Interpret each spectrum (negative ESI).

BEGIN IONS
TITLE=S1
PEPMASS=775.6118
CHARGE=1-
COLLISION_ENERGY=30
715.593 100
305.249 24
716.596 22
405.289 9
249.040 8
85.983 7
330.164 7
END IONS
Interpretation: Unassigned. Retention 1205 s.

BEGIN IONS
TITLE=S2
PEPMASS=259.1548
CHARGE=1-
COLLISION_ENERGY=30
87.009 100 C3H3O3-
259.156 79 precursor
59.014 51 C2H3O2-
73.029 25 C3H5O2-
127.162 21
END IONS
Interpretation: Ion formula C13H23O5-; adduct and structure open. Retention 1205 s.

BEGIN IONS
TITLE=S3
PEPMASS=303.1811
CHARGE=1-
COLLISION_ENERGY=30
59.014 100 C2H3O2-
87.009 43 C3H3O3-
156.122 24
END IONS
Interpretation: Ion formula C15H27O6-; adduct and structure open. Retention 1206 s.

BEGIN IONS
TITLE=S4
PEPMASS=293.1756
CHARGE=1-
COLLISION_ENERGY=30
193.159 100 C13H21O-
293.177 76 precursor
249.187 62
61.988 25
192.115 23 C12H16O2-•
END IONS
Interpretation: Ion formula C17H25O4-; adduct and structure open. Retention 1206 s.

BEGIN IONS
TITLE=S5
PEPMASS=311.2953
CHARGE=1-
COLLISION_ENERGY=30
311.297 100 precursor
223.207 45 C15H27O- (C5H12O lost)
267.196 30
73.030 15 C3H5O2-
276.082 12
END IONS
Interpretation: Ion formula C20H39O2-; adduct and structure open. Retention 1207 s.
Structure candidates for C20H40O2 [M-H]-, most likely first: phytanate, CC(C)CCCC(C)CCCC(C)CCCC(C)CC(=O)O: 20%; not listed: 80%

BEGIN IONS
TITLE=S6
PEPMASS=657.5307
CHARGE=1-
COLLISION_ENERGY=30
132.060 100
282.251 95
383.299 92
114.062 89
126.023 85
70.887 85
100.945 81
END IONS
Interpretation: No confident match or formula. Retention 1207 s.

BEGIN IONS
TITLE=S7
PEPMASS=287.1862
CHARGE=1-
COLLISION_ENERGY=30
59.014 100 C2H3O2-
227.974 16
203.973 10
185.963 5
228.981 4
END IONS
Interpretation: Ion formula C15H27O5-; adduct and structure open. This ion alone may not settle the call. Retention 1207 s.

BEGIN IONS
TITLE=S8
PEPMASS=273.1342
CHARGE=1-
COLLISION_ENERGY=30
273.136 100 precursor
59.014 97 C2H3O2-
213.078 62
87.009 40 C3H3O3-
73.029 24 C3H5O2-
63.931 23
END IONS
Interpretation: Ion formula C13H21O6-; adduct and structure open. Retention 1208 s.

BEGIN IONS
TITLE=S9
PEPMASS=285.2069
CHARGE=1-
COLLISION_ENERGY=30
59.014 100 C2H3O2-
121.029 82 C7H5O2-
285.209 37 precursor
203.033 20
201.979 20
73.029 18 C3H5O2-
END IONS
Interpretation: Ion formula C16H29O4-; adduct and structure open. Retention 1208 s.

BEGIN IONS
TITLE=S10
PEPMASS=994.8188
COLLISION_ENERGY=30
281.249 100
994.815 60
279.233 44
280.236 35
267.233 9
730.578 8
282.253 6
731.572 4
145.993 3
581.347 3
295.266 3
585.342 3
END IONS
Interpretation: Not annotated. Retention 1210 s.

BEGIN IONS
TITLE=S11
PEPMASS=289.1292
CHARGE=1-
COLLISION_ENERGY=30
59.014 100 C2H3O2-
60.017 13
228.974 13
204.974 6
289.129 4 precursor
61.989 4
57.035 4
203.974 3
END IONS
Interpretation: Ion formula C13H21O7-; adduct and structure open. This ion alone may not settle the call. Retention 1210 s.

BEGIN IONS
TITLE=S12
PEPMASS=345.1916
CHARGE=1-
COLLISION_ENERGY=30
59.014 100 C2H3O2-
87.009 26 C3H3O3-
113.061 22 C6H9O2-
263.284 17
END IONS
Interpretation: Ion formula C17H29O7-; adduct and structure open. Retention 1210 s.

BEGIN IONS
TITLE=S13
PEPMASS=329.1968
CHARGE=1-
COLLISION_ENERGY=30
59.014 100 C2H3O2-
73.029 37 C3H5O2-
304.995 31
107.942 30
END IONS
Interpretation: Ion formula C17H29O6-; adduct and structure open. Retention 1210 s.

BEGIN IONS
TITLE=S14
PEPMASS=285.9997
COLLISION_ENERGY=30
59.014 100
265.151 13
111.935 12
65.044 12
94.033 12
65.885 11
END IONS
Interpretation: Not annotated. Retention 1211 s.

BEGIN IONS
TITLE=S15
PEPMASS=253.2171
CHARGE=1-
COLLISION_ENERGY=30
253.217 100 precursor
209.155 38 C13H21O2- (C3H8 lost)
93.913 11
223.983 11
END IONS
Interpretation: Ion formula C16H29O2-; adduct and structure open. May be an in-source fragment. Retention 1211 s.

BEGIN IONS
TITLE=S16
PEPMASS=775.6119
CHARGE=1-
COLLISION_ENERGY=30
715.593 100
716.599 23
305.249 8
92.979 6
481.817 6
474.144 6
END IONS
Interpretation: No confident match or formula. Retention 1211 s.

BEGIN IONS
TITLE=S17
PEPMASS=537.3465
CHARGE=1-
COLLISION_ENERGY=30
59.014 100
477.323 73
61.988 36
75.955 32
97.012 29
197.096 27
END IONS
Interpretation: No confident match or formula. Retention 1211 s.

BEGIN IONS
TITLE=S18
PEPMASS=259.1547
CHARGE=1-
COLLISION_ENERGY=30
87.009 100 C3H3O3-
59.014 87 C2H3O2-
259.154 45 precursor
73.030 32 C3H5O2-
99.046 32 C5H7O2-
196.031 25
121.030 24 C7H5O2-
50.006 23
END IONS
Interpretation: Ion formula C13H23O5-; adduct and structure open. Retention 1212 s.

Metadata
Sample origin: Caenorhabditis elegans
Mass spectrometer: Thermo Orbitrap ID-X Tribrid
Study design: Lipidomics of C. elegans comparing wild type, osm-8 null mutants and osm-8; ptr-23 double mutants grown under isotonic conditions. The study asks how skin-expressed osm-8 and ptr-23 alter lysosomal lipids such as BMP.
Material: whole worms (day 1 adults)
Method: negative mode lipidomics, C18
Time: day 1 adult
Genotype: osm-8(dr170) mutant
Medium: NGM plates with OP50, 51 mM NaCl
Project: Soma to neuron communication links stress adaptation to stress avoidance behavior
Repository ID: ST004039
